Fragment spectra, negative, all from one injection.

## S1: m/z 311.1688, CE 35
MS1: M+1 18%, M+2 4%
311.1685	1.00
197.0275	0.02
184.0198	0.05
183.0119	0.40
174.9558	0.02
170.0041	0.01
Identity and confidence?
C17H27O3S-; most likely C17H28O3S as [M-H]-. No structure assigned. (p = 0.99). Elutes at 696 s.
Assigned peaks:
311.1685 C17H27O3S- (precursor)
197.0275 C9H9O3S-
184.0198 C8H8O3S-•
183.0119 C8H7O3S-
Candidates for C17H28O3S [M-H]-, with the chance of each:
4-undecan-3-ylbenzenesulfonic acid, CCCCCCCCC(CC)c1ccc(S(=O)(=O)O)cc1: 13%
4-undecan-6-ylbenzenesulfonic acid, CCCCCC(CCCCC)c1ccc(S(=O)(=O)O)cc1: 11%
C11-LAS, CCCCCCC(CCCC)c1ccc(S(=O)(=O)O)cc1: 7%
4-undecan-2-ylbenzenesulfonic acid, CCCCCCCCCC(C)c1ccc(S(=O)(=O)O)cc1: 7%
other: 62%

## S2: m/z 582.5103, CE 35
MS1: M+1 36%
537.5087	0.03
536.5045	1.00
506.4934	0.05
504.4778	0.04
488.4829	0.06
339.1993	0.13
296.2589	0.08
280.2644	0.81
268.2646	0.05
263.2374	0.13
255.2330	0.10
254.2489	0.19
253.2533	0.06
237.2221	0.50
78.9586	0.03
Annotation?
Ion formula C35H68NO5-; adduct and structure open. Class: Sphingolipids. (p = 1.00). Elutes at 698 s.
Assigned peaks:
536.5045 C34H66NO3- (loss of CH2O2)
506.4934 C33H64NO2- (loss of C2H4O3)
488.4829 C33H62NO- (loss of C2H6O4)
296.2589 C18H34NO2-
280.2644 C18H34NO-
268.2646 C17H34NO-
263.2374 C18H31O-
255.2330 C16H31O2-
254.2489 C16H32NO-
253.2533 C17H33O-
237.2221 C16H29O-

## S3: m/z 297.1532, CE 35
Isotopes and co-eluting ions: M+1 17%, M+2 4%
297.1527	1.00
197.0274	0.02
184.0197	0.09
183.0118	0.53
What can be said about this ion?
Ion formula C16H25O3S-; adduct and structure open. (p = 1.00). Elutes at 700 s.
Assigned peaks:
297.1527 C16H25O3S- (precursor)
197.0274 C9H9O3S-
184.0197 C8H8O3S-•
183.0118 C8H7O3S-

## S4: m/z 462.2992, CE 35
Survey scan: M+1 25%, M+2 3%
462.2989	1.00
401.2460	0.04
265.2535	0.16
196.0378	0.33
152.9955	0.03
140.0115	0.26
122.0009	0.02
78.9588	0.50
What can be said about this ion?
Ion formula C23H45NO6P-; adduct and structure open. Class: Glycerophospholipids. (p = 1.00). Elutes at 707 s.
Assigned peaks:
462.2989 C23H45NO6P- (precursor)
401.2460 C21H38O5P- (loss of C2H7NO)
265.2535 C18H33O-
196.0378 C5H11NO5P-
152.9955 C3H6O5P-
140.0115 C2H7NO4P-
122.0009 C2H5NO3P-
78.9588 O3P-

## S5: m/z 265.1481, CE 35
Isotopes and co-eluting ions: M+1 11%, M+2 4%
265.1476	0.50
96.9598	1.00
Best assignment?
[M-H]- of C12H26O4S: Dodecyl sulfate, CCCCCCCCCCCCOS(=O)(=O)O, or an isomer much like it. (p = 0.91). Elutes at 707 s.
Assigned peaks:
265.1476 C12H25O4S- (precursor)
96.9598 HO4S-
Candidates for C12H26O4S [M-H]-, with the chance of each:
Dodecyl sulfate, CCCCCCCCCCCCOS(=O)(=O)O: 91%
other: 9%

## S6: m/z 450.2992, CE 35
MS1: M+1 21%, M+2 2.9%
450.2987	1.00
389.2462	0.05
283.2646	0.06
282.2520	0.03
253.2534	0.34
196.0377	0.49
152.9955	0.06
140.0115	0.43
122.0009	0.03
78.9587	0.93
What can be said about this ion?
Ion formula C22H45NO6P-; adduct and structure open. Class: Glycerophospholipids. (p = 1.00). Elutes at 708 s.
Assigned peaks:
450.2987 C22H45NO6P- (precursor)
389.2462 C20H38O5P- (loss of C2H7NO)
283.2646 C18H35O2-
253.2534 C17H33O-
196.0377 C5H11NO5P-
152.9955 C3H6O5P-
140.0115 C2H7NO4P-
78.9587 O3P-

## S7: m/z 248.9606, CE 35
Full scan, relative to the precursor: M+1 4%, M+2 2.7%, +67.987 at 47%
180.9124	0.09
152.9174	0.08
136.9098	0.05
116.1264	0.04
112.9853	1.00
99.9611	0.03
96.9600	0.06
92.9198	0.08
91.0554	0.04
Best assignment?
No confident match or formula. Elutes at 743 s.

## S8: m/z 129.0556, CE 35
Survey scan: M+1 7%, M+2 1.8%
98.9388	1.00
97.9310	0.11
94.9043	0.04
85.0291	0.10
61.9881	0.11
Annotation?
Unassigned. Elutes at 758 s.

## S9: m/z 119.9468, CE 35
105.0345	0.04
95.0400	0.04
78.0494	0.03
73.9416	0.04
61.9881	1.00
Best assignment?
No confident match or formula. Elutes at 770 s.

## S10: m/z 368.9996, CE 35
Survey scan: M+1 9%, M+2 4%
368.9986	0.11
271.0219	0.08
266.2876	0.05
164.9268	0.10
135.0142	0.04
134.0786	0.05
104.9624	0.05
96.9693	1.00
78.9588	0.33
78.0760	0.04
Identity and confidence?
C7H15O13P2-; most likely C7H16O13P2 as [M-H]-. No structure assigned. Class: Organooxygen compounds. (p = 0.96). Elutes at 842 s.
Assigned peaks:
368.9986 C7H15O13P2- (precursor)
271.0219 C7H12O9P- (loss of H3PO4)
96.9693 H2O4P-
78.9588 O3P-
Candidates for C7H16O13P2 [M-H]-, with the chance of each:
sedoheptulose 1,7-bisphosphate, O=C(COP(=O)(O)O)C(O)C(O)C(O)C(O)COP(=O)(O)O: 15%
O=P(O)(O)OCC1OC(O)(COP(=O)(O)O)C(O)C(O)C1O (in silico): 9%
O=C(CO)C(O)C(O)C(O)C(O)COP(=O)(O)OP(=O)(O)O: 6%
glycero-manno-heptose 1,7-bisphosphate, O=P(O)(O)OCC(O)C1OC(OP(=O)(O)O)C(O)C(O)C1O: 4%
other: 66%

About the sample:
Organism or sample type: Homo sapiens
Instrument: Thermo Fusion Tribrid Orbitrap
Clinical group: ulcerative colitis
Treatment: before FMT-AID
Material: colon biopsy
Run details: chromatography: Reversed phase; ACQUITY UPLC CSH C18 (100 x 1 mm, 1.7 um); sample source: Biopsy; factor: Pre-FMT
Project: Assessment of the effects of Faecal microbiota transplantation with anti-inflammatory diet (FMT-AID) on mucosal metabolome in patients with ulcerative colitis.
